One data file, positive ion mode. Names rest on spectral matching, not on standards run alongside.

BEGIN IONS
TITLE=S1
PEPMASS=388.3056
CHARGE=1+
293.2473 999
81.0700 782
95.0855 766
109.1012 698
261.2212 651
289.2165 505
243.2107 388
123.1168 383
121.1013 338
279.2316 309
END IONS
C21H42NO5+; most likely C21H38O5 as [M+NH4]+. No structure assigned. Eluted at 652 s.
Annotated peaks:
m/z 81.0700 C6H9+
m/z 95.0855 C7H11+
m/z 109.1012 C8H13+
m/z 121.1013 C9H13+
m/z 123.1168 C9H15+
m/z 243.2107 C18H27+
m/z 261.2212 C18H29O+
m/z 279.2316 C18H31O2+
m/z 289.2165 C19H29O2+ (C2H13NO3 lost)
m/z 293.2473 C19H33O2+ (C2H9NO3 lost)

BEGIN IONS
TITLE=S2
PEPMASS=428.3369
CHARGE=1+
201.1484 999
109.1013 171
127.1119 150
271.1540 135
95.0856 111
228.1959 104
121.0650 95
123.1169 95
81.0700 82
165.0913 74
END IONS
The ion is C24H46NO5+. Class: Glycerolipids. Eluted at 653 s.
Annotated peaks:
m/z 81.0700 C6H9+
m/z 95.0856 C7H11+
m/z 109.1013 C8H13+
m/z 121.0650 C8H9O+
m/z 123.1169 C9H15+
m/z 127.1119 C8H15O+
m/z 165.0913 C10H13O2+
m/z 201.1484 C11H21O3+
m/z 228.1959 C13H26NO2+
m/z 271.1540 C14H23O5+

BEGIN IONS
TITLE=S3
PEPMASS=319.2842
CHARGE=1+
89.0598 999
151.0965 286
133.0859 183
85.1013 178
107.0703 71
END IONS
Level 3: C18H38O4 | [M+H]+ | Triethylene Glycol Monododecyl Ether or isomer | O(CCCCCCCCCCCC)CCOCCOCCO Chain isomers are possible. Eluted at 657 s.
Annotated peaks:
m/z 85.1013 C6H13+
m/z 107.0703 C4H11O3+
m/z 151.0965 C6H15O4+

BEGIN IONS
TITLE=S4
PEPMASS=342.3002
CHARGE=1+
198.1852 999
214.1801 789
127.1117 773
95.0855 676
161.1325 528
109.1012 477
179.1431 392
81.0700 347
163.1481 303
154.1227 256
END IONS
The ion is C20H40NO3+. Eluted at 651 s.
Annotated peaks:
m/z 81.0700 C6H9+
m/z 95.0855 C7H11+
m/z 109.1012 C8H13+
m/z 127.1117 C8H15O+
m/z 154.1227 C9H16NO+
m/z 161.1325 C12H17+
m/z 163.1481 C12H19+
m/z 179.1431 C12H19O+
m/z 198.1852 C12H24NO+
m/z 214.1801 C12H24NO2+

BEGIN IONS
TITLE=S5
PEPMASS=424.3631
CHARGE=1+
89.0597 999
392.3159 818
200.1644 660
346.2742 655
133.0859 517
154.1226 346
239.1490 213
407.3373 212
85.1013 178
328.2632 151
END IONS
The ion is C22H50NO6+. Class: Organooxygen compounds. Eluted at 656 s.
Annotated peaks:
m/z 85.1013 C6H13+
m/z 154.1226 C9H16NO+
m/z 200.1644 C11H22NO2+
m/z 239.1490 C10H23O6+
m/z 407.3373 C22H47O6+ (NH3 lost)

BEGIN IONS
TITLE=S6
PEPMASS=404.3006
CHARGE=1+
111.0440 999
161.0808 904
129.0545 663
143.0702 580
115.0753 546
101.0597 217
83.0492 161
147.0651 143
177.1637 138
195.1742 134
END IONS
C21H42NO6+; most likely C21H38O6 as [M+NH4]+. No structure assigned. Eluted at 658 s.
Annotated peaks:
m/z 83.0492 C5H7O+
m/z 101.0597 C5H9O2+
m/z 111.0440 C6H7O2+
m/z 115.0753 C6H11O2+
m/z 129.0545 C6H9O3+
m/z 143.0702 C7H11O3+
m/z 147.0651 C6H11O4+
m/z 161.0808 C7H13O4+
m/z 177.1637 C13H21+
m/z 195.1742 C13H23O+

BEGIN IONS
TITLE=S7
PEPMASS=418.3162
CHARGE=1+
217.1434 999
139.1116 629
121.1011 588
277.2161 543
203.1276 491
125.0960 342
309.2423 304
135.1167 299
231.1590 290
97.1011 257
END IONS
C22H44NO6+; most likely C22H40O6 as [M+NH4]+. No structure assigned. Class: Fatty Acyls. Eluted at 661 s.
Annotated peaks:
m/z 97.1011 C7H13+
m/z 121.1011 C9H13+
m/z 125.0960 C8H13O+
m/z 135.1167 C10H15+
m/z 139.1116 C9H15O+
m/z 203.1276 C10H19O4+
m/z 217.1434 C11H21O4+
m/z 231.1590 C12H23O4+
m/z 309.2423 C19H33O3+

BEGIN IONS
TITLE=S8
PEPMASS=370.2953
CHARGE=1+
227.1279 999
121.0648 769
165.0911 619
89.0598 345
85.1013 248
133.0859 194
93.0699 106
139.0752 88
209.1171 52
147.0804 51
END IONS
C21H40NO4+; most likely C21H36O4 as [M+NH4]+. No structure assigned. Class: Phenol ethers. Eluted at 646 s.
Annotated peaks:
m/z 85.1013 C6H13+
m/z 93.0699 C7H9+
m/z 121.0648 C8H9O+
m/z 139.0752 C8H11O2+
m/z 147.0804 C10H11O+
m/z 165.0911 C10H13O2+
m/z 227.1279 C12H19O4+
Chance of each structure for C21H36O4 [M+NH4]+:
CCCCCCC(C)(C)c1ccc(OCCOCCOCCO)cc1 29%
other 71%

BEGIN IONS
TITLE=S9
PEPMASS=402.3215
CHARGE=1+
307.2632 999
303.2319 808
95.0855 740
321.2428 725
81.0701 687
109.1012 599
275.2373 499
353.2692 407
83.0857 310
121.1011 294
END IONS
The ion is C22H44NO5+. Eluted at 659 s.
Annotated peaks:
m/z 81.0701 C6H9+
m/z 83.0857 C6H11+
m/z 95.0855 C7H11+
m/z 109.1012 C8H13+
m/z 121.1011 C9H13+
m/z 275.2373 C19H31O+
m/z 303.2319 C20H31O2+ (C2H13NO3 lost)
m/z 307.2632 C20H35O2+ (C2H9NO3 lost)
m/z 321.2428 C20H33O3+ (C2H11NO2 lost)
m/z 353.2692 C21H37O4+ (CH7NO lost)

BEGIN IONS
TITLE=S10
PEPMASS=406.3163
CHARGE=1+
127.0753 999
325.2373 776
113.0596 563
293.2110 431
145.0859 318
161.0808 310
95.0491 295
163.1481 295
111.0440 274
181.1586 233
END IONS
C21H44NO6+; most likely C21H40O6 as [M+NH4]+. No structure assigned. Class: Fatty Acyls. Eluted at 657 s.
Annotated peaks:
m/z 95.0491 C6H7O+
m/z 111.0440 C6H7O2+
m/z 113.0596 C6H9O2+
m/z 127.0753 C7H11O2+
m/z 145.0859 C7H13O3+
m/z 161.0808 C7H13O4+
m/z 163.1481 C12H19+
m/z 181.1586 C12H21O+
m/z 293.2110 C18H29O3+
m/z 325.2373 C19H33O4+ (C2H11NO2 lost)

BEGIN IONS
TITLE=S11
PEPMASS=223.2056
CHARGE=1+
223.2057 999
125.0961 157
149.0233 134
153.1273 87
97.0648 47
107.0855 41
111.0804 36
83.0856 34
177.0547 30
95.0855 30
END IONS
C15H27O+; most likely C15H26O as [M+H]+. No structure assigned. Eluted at 653 s.
Annotated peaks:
m/z 83.0856 C6H11+
m/z 95.0855 C7H11+
m/z 97.0648 C6H9O+
m/z 107.0855 C8H11+
m/z 111.0804 C7H11O+
m/z 125.0961 C8H13O+ (C7H14 lost)
m/z 153.1273 C10H17O+ (C5H10 lost)
m/z 223.2057 C15H27O+ precursor

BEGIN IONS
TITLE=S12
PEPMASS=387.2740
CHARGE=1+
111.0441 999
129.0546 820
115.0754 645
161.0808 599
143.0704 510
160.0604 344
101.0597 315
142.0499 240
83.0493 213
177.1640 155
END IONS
C21H39O6+; most likely C21H38O6 as [M+H]+. No structure assigned. Class: Fatty Acyls. Eluted at 658 s.
Annotated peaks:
m/z 83.0493 C5H7O+
m/z 101.0597 C5H9O2+
m/z 111.0441 C6H7O2+
m/z 115.0754 C6H11O2+
m/z 129.0546 C6H9O3+
m/z 143.0704 C7H11O3+
m/z 161.0808 C7H13O4+
m/z 177.1640 C13H21+

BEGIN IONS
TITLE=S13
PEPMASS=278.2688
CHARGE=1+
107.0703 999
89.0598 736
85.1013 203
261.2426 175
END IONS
C15H36NO3+; most likely C15H32O3 as [M+NH4]+. No structure assigned. Class: Organooxygen compounds. Eluted at 643 s.
Annotated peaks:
m/z 85.1013 C6H13+
m/z 107.0703 C4H11O3+
m/z 261.2426 C15H33O3+ (NH3 lost)
Chance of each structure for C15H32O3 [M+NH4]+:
2-(2-undecoxyethoxy)ethanol, CCCCCCCCCCCOCCOCCO 40%
2-[2-(9-methyldecoxy)ethoxy]ethanol, CC(C)CCCCCCCCOCCOCCO 5%
other 55%

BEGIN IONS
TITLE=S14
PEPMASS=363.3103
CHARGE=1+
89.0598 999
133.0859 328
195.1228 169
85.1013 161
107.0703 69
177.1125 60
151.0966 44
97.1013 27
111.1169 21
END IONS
The ion is C20H43O5+. Class: Organooxygen compounds. Eluted at 656 s.
Annotated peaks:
m/z 85.1013 C6H13+
m/z 107.0703 C4H11O3+
m/z 151.0966 C6H15O4+
m/z 195.1228 C8H19O5+

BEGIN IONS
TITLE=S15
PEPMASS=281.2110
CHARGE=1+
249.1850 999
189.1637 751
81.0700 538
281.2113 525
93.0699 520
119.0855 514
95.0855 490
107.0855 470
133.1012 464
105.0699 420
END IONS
The ion is C17H29O3+. Eluted at 646 s.
Annotated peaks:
m/z 81.0700 C6H9+
m/z 93.0699 C7H9+
m/z 95.0855 C7H11+
m/z 105.0699 C8H9+
m/z 107.0855 C8H11+
m/z 119.0855 C9H11+
m/z 133.1012 C10H13+
m/z 189.1637 C14H21+ (C3H8O3 lost)
m/z 249.1850 C16H25O2+ (CH4O lost)
m/z 281.2113 C17H29O3+ precursor

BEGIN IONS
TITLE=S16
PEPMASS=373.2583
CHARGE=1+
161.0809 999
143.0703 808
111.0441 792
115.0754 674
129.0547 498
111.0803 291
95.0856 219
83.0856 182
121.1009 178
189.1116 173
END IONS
C20H37O6+; most likely C20H36O6 as [M+H]+. No structure assigned. Class: Fatty Acyls. Eluted at 647 s.
Annotated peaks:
m/z 83.0856 C6H11+
m/z 95.0856 C7H11+
m/z 111.0441 C6H7O2+
m/z 111.0803 C7H11O+
m/z 115.0754 C6H11O2+
m/z 121.1009 C9H13+
m/z 129.0547 C6H9O3+
m/z 143.0703 C7H11O3+
m/z 161.0809 C7H13O4+
m/z 189.1116 C9H17O4+

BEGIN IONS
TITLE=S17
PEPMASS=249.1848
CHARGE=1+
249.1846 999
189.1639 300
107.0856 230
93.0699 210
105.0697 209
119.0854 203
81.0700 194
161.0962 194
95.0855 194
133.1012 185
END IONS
The ion is C16H25O2+. Eluted at 646 s.
Annotated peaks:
m/z 81.0700 C6H9+
m/z 93.0699 C7H9+
m/z 95.0855 C7H11+
m/z 105.0697 C8H9+
m/z 107.0856 C8H11+
m/z 119.0854 C9H11+
m/z 133.1012 C10H13+
m/z 161.0962 C11H13O+ (C5H12O lost)
m/z 189.1639 C14H21+ (C2H4O2 lost)
m/z 249.1846 C16H25O2+ precursor

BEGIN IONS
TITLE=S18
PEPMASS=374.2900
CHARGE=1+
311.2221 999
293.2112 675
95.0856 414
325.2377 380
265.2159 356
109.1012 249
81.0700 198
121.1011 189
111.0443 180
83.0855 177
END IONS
The ion is C20H40NO5+. Eluted at 654 s.
Annotated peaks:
m/z 81.0700 C6H9+
m/z 83.0855 C6H11+
m/z 95.0856 C7H11+
m/z 109.1012 C8H13+
m/z 111.0443 C6H7O2+
m/z 121.1011 C9H13+
m/z 265.2159 C17H29O2+
m/z 293.2112 C18H29O3+ (C2H11NO2 lost)
m/z 311.2221 C18H31O4+ (C2H9NO lost)
m/z 325.2377 C19H33O4+ (CH7NO lost)

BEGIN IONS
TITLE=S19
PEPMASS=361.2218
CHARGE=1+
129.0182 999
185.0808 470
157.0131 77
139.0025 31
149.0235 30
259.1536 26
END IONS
C18H32O7, seen as [M+H]+. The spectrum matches Tributyl citrate, CCCCOC(=O)CC(O)(CC(=O)OCCCC)C(=O)OCCCC (MSI level 2). Compound class: Carboxylic acids and derivatives. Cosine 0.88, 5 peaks. Eluted at 650 s.
Annotated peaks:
m/z 129.0182 C5H5O4+
m/z 157.0131 C6H5O5+
m/z 185.0808 C9H13O4+

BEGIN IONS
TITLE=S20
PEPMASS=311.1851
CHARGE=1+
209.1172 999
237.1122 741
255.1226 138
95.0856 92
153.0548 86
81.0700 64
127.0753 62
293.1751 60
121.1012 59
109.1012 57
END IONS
Ion formula probably C17H27O5+. Eluted at 645 s.
Annotated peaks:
m/z 81.0700 C6H9+
m/z 95.0856 C7H11+
m/z 109.1012 C8H13+
m/z 121.1012 C9H13+
m/z 127.0753 C7H11O2+
m/z 153.0548 C8H9O3+
m/z 209.1172 C12H17O3+
m/z 237.1122 C13H17O4+ (C4H10O lost)
m/z 255.1226 C13H19O5+ (C4H8 lost)
m/z 293.1751 C17H25O4+ (H2O lost)

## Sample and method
Source given for the study: environmental samples
Instrument: Q Exactive
Preparation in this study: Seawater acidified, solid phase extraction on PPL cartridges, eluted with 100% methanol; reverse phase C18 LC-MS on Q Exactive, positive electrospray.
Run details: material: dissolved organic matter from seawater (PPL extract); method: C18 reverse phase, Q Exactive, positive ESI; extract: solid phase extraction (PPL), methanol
Data set: Lab ETNP 2017 and 2018
MassIVE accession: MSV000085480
